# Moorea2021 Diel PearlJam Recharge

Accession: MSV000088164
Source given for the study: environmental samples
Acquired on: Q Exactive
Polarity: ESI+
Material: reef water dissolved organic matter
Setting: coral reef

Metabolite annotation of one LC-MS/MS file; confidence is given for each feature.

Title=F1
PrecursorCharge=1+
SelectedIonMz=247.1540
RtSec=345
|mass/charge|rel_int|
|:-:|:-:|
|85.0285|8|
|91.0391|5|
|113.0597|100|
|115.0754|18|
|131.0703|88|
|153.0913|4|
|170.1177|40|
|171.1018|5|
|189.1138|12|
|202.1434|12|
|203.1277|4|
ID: The ion is C12H23O5+. Confidence 0.91.
Assigned peaks: 85.0285 C4H5O2+ (loss of C8H18O3); 91.0391 C3H7O3+ (loss of C9H16O2); 113.0597 C6H9O2+ (loss of C6H14O3); 115.0754 C6H11O2+ (loss of C6H12O3); 131.0703 C6H11O3+ (loss of C6H12O2); 153.0913 C9H13O2+ (loss of C3H10O3); 171.1018 C9H15O3+ (loss of C3H8O2); 203.1277 C10H19O4+ (loss of C2H4O)

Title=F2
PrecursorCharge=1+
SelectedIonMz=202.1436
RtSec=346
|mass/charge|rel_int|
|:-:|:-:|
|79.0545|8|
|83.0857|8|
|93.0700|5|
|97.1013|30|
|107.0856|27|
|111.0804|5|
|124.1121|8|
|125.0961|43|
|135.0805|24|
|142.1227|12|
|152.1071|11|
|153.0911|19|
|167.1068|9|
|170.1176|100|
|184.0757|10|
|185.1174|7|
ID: The ion is C10H20NO3+. Likely class: Fatty Acyls. Confidence 1.00.
Assigned peaks: 79.0545 C6H7+ (loss of C4H13NO3); 83.0857 C6H11+ (loss of C4H9NO3); 93.0700 C7H9+ (loss of C3H11NO3); 97.1013 C7H13+ (loss of C3H7NO3); 107.0856 C8H11+ (loss of C2H9NO3); 111.0804 C7H11O+ (loss of C3H9NO2); 124.1121 C8H14N+ (loss of C2H6O3); 125.0961 C8H13O+ (loss of C2H7NO2); 135.0805 C9H11O+ (loss of CH9NO2); 142.1227 C8H16NO+ (loss of C2H4O2); 152.1071 C9H14NO+ (loss of CH6O2); 153.0911 C9H13O2+ (loss of CH7NO); 167.1068 C10H15O2+ (loss of H2O + NH3); 170.1176 C9H16NO2+ (loss of CH4O); 185.1174 C10H17O3+ (loss of NH3)

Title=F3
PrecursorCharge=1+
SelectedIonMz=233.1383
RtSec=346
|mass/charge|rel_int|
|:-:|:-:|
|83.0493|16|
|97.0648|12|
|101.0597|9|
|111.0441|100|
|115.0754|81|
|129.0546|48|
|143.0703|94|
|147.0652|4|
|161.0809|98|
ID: C11H21O5+; most likely C11H20O5 as [M+H]+. No structure assigned. Confidence 1.00.
Assigned peaks: 83.0493 C5H7O+ (loss of C6H14O4); 97.0648 C6H9O+ (loss of C5H12O4); 101.0597 C5H9O2+ (loss of C6H12O3); 111.0441 C6H7O2+ (loss of C5H14O3); 115.0754 C6H11O2+ (loss of C5H10O3); 129.0546 C6H9O3+ (loss of C5H12O2); 143.0703 C7H11O3+ (loss of C4H10O2); 147.0652 C6H11O4+ (loss of C5H10O); 161.0809 C7H13O4+ (loss of C4H8O)
Chance of each structure for C11H20O5 [M+H]+: 0.26 6-O-(4-hydroxybutyl) 1-O-methyl hexanedioate, COC(=O)CCCCC(=O)OCCCCO; 0.16 7-(4-hydroxybutoxy)-7-oxoheptanoic acid, O=C(O)CCCCCC(=O)OCCCCO; 0.03 neopentyl glycol adipate, CC(C)(CO)COC(=O)CCCCC(=O)O; 0.55 other

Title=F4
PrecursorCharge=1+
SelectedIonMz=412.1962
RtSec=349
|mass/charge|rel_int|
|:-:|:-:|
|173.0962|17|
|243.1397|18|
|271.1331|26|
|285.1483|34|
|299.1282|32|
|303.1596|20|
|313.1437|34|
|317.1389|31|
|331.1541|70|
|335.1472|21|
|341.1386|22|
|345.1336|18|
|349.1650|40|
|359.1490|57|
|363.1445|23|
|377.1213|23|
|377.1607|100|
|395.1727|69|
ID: C20H30NO8+; most likely C20H26O8 as [M+NH4]+. No structure assigned. Confidence 0.95.
Assigned peaks: 173.0962 C12H13O+; 271.1331 C17H19O3+ (loss of C3H11NO5); 285.1483 C18H21O3+ (loss of C2H9NO5); 299.1282 C18H19O4+ (loss of C2H11NO4); 303.1596 C18H23O4+ (loss of C2H7NO4); 313.1437 C19H21O4+ (loss of CH9NO4); 317.1389 C18H21O5+ (loss of C2H9NO3); 331.1541 C19H23O5+ (loss of CH7NO3); 341.1386 C20H21O5+ (loss of H9NO3); 345.1336 C19H21O6+ (loss of CH9NO2); 349.1650 C19H25O6+ (loss of CH5NO2); 359.1490 C20H23O6+ (loss of 2 H2O + NH3); 363.1445 C19H23O7+ (loss of CH7NO); 377.1607 C20H25O7+ (loss of H2O + NH3)

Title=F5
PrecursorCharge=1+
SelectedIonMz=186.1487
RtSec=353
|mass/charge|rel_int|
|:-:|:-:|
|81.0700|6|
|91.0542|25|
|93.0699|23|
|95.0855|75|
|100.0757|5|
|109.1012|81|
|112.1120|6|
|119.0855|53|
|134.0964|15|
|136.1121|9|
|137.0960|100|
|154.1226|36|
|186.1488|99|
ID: The ion is C10H20NO2+. Confidence 1.00.
Assigned peaks: 81.0700 C6H9+ (loss of C4H11NO2); 91.0542 C7H7+ (loss of C3H13NO2); 93.0699 C7H9+ (loss of C3H11NO2); 95.0855 C7H11+ (loss of C3H9NO2); 100.0757 C5H10NO+ (loss of C5H10O); 109.1012 C8H13+ (loss of C2H7NO2); 112.1120 C7H14N+ (loss of C3H6O2); 119.0855 C9H11+ (loss of CH9NO2); 134.0964 C9H12N+ (loss of CH8O2); 136.1121 C9H14N+ (loss of CH6O2); 137.0960 C9H13O+ (loss of CH7NO); 154.1226 C9H16NO+ (loss of CH4O); 186.1488 precursor

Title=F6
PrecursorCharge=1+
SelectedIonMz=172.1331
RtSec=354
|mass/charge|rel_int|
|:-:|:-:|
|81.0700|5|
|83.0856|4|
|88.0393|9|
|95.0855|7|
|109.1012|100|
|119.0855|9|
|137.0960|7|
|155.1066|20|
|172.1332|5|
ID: C9H18NO2+; most likely C9H14O2 as [M+NH4]+. No structure assigned. Confidence 0.83.
Assigned peaks: 81.0700 C6H9+ (loss of C3H9NO2); 83.0856 C6H11+ (loss of C3H7NO2); 95.0855 C7H11+ (loss of C2H7NO2); 109.1012 C8H13+ (loss of CH5NO2); 119.0855 C9H11+ (loss of 2 H2O + NH3); 137.0960 C9H13O+ (loss of H2O + NH3); 155.1066 C9H15O2+ (loss of NH3); 172.1332 precursor

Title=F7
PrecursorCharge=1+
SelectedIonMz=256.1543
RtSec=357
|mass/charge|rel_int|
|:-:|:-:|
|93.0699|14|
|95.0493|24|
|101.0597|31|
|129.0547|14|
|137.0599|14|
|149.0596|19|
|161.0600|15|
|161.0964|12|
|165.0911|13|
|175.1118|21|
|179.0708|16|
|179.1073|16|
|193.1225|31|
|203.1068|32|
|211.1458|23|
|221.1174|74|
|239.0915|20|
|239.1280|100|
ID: C13H22NO4+; most likely C13H18O4 as [M+NH4]+. No structure assigned. Confidence 0.96.
Assigned peaks: 93.0699 C7H9+ (loss of C6H13NO4); 95.0493 C6H7O+ (loss of C7H15NO3); 101.0597 C5H9O2+ (loss of C8H13NO2); 129.0547 C6H9O3+ (loss of C7H13NO); 137.0599 C8H9O2+ (loss of C5H13NO2); 161.0600 C10H9O2+ (loss of C3H13NO2); 161.0964 C11H13O+ (loss of C2H9NO3); 165.0911 C10H13O2+ (loss of C3H9NO2); 175.1118 C12H15O+ (loss of CH7NO3); 179.0708 C10H11O3+ (loss of C3H11NO); 179.1073 C11H15O2+ (loss of C2H7NO2); 193.1225 C12H17O2+ (loss of CH5NO2); 203.1068 C13H15O2+ (loss of 2 H2O + NH3); 221.1174 C13H17O3+ (loss of H2O + NH3); 239.1280 C13H19O4+ (loss of NH3)

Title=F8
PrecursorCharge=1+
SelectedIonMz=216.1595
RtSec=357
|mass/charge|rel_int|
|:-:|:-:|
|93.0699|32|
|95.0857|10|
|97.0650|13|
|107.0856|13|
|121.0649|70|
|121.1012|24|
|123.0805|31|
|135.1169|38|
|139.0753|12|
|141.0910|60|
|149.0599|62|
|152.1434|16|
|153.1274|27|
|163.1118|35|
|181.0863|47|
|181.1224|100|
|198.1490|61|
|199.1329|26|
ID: The ion is C11H22NO3+. Confidence 1.00.
Assigned peaks: 93.0699 C7H9+ (loss of C4H13NO3); 95.0857 C7H11+ (loss of C4H11NO3); 97.0650 C6H9O+ (loss of C5H13NO2); 107.0856 C8H11+ (loss of C3H11NO3); 121.0649 C8H9O+ (loss of C3H13NO2); 121.1012 C9H13+ (loss of C2H9NO3); 123.0805 C8H11O+ (loss of C3H11NO2); 135.1169 C10H15+ (loss of CH7NO3); 139.0753 C8H11O2+ (loss of C3H11NO); 141.0910 C8H13O2+ (loss of C3H9NO); 152.1434 C10H18N+ (loss of CH2O2 + H2O); 153.1274 C10H17O+ (loss of CH5NO2); 163.1118 C11H15O+ (loss of 2 H2O + NH3); 181.1224 C11H17O2+ (loss of H2O + NH3); 198.1490 C11H20NO2+ (loss of H2O); 199.1329 C11H19O3+ (loss of NH3)

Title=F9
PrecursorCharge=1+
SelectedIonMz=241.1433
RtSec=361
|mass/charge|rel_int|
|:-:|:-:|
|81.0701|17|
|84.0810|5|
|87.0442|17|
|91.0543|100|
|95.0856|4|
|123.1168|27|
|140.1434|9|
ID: C13H21O4+; most likely C13H20O4 as [M+H]+. No structure assigned. Confidence 0.94.
Assigned peaks: 81.0701 C6H9+ (loss of C7H12O4); 87.0442 C4H7O2+ (loss of C9H14O2); 91.0543 C7H7+ (loss of C6H14O4); 95.0856 C7H11+ (loss of C6H10O4); 123.1168 C9H15+ (loss of C4H6O4)
Chance of each structure for C13H20O4 [M+H]+: 0.10 2-[2-(2-phenylmethoxyethoxy)ethoxy]ethanol, OCCOCCOCCOCc1ccccc1; 0.90 other

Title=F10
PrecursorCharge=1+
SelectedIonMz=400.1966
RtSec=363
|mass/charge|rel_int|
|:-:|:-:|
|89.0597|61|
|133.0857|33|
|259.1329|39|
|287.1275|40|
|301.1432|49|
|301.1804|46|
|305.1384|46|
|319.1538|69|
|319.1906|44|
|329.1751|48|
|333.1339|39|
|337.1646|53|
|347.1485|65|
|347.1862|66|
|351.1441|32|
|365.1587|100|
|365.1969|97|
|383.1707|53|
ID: C19H30NO8+; most likely C19H26O8 as [M+NH4]+. No structure assigned. Confidence 0.97.
Assigned peaks: 89.0597 C4H9O2+; 133.0857 C6H13O3+; 259.1329 C16H19O3+ (loss of C3H11NO5); 287.1275 C17H19O4+ (loss of C2H11NO4); 301.1432 C18H21O4+ (loss of CH9NO4); 305.1384 C17H21O5+ (loss of C2H9NO3); 319.1538 C18H23O5+ (loss of CH7NO3); 333.1339 C18H21O6+ (loss of CH9NO2); 337.1646 C18H25O6+ (loss of CH5NO2); 347.1485 C19H23O6+ (loss of 2 H2O + NH3); 351.1441 C18H23O7+ (loss of CH7NO); 365.1587 C19H25O7+ (loss of H2O + NH3); 383.1707 C19H27O8+ (loss of NH3)

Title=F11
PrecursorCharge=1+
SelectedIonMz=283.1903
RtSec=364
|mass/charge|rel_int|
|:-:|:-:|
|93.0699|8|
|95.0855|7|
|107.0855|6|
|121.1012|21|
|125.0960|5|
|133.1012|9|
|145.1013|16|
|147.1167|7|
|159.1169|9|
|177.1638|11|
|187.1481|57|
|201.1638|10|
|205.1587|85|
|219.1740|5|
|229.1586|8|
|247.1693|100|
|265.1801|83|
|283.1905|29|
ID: C16H27O4+; most likely C16H26O4 as [M+H]+. No structure assigned. Confidence 0.94.
Assigned peaks: 93.0699 C7H9+ (loss of C9H18O4); 95.0855 C7H11+ (loss of C9H16O4); 107.0855 C8H11+ (loss of C8H16O4); 121.1012 C9H13+ (loss of C7H14O4); 125.0960 C8H13O+ (loss of C8H14O3); 133.1012 C10H13+ (loss of C6H14O4); 145.1013 C11H13+ (loss of C5H14O4); 147.1167 C11H15+ (loss of C5H12O4); 177.1638 C13H21+ (loss of C3H6O4); 187.1481 C14H19+ (loss of C2H8O4); 201.1638 C15H21+ (loss of CH6O4); 205.1587 C14H21O+ (loss of C2H6O3); 219.1740 C15H23O+ (loss of CH2O2 + H2O); 229.1586 C16H21O+ (loss of 3 H2O); 247.1693 C16H23O2+ (loss of 2 H2O); 265.1801 C16H25O3+ (loss of H2O); 283.1905 precursor

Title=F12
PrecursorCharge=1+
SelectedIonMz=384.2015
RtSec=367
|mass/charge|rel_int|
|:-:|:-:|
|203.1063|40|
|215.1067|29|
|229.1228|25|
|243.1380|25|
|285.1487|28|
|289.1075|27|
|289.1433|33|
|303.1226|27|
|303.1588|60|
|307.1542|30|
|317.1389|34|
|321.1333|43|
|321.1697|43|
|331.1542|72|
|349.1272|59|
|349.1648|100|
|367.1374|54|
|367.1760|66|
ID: C19H30NO7+; most likely C19H26O7 as [M+NH4]+. No structure assigned. Confidence 0.98.
Assigned peaks: 203.1063 C13H15O2+ (loss of C6H15NO5); 243.1380 C16H19O2+ (loss of C3H11NO5); 285.1487 C18H21O3+ (loss of CH9NO4); 289.1075 C16H17O5+ (loss of C3H13NO2); 289.1433 C17H21O4+ (loss of C2H9NO3); 303.1226 C17H19O5+ (loss of C2H11NO2); 303.1588 C18H23O4+ (loss of CH7NO3); 307.1542 C17H23O5+ (loss of C2H7NO2); 317.1389 C18H21O5+ (loss of CH9NO2); 321.1333 C17H21O6+ (loss of C2H9NO); 321.1697 C18H25O5+ (loss of CH5NO2); 331.1542 C19H23O5+ (loss of 2 H2O + NH3); 349.1648 C19H25O6+ (loss of H2O + NH3); 367.1760 C19H27O7+ (loss of NH3)
